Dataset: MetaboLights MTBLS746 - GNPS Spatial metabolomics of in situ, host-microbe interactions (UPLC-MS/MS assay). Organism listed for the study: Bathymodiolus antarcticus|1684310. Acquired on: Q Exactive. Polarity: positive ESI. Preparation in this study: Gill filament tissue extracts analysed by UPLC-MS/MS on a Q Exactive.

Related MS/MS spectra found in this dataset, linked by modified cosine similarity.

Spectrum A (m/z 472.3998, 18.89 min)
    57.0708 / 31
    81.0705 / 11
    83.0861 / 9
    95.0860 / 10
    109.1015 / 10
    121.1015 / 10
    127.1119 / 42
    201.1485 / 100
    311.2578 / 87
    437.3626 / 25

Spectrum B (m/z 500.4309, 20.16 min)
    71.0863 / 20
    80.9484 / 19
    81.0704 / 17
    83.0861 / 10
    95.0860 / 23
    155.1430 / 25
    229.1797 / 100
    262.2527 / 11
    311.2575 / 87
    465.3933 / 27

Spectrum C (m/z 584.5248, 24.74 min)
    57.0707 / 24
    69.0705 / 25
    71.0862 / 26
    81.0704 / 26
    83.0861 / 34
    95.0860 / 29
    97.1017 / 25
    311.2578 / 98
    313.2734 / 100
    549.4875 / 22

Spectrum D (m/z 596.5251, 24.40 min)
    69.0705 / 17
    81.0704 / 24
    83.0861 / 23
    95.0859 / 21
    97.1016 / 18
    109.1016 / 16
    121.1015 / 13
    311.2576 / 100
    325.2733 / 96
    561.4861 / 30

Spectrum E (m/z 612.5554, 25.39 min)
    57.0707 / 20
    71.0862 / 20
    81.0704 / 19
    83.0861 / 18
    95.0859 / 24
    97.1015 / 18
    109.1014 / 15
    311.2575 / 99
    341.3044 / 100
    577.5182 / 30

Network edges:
C vs A: delta m/z 112.1251, +C8H16
D vs A: delta m/z 124.1254, +C9H16
B vs A: delta m/z 28.0312, +C2H4
E vs A: delta m/z 140.1556, +C10H20

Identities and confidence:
A: diacylglycerol; DG 8:0_16:1; C27H50O5; [M+NH4]+. Chain lengths come from the fragments; sn-positions and double-bond positions are open.
C: Fragments are those of a diacylglycerol. Mass fits DG 16:0_16:1, C35H66O5, as [M+NH4]+. Double-bond positions are not determined.
D: Fragments are those of a diacylglycerol. Mass fits DG 16:1_17:1, C36H66O5, as [M+NH4]+. Double-bond positions are not determined.
B: [M+NH4]+ of DG 10:0_16:1, C29H54O5 (rule-based lipid annotation). Chain lengths come from the fragments; sn-positions and double-bond positions are open.
E: DG 16:1_18:0, C37H70O5, [M+NH4]+; diacylglycerol by its class-specific fragments.
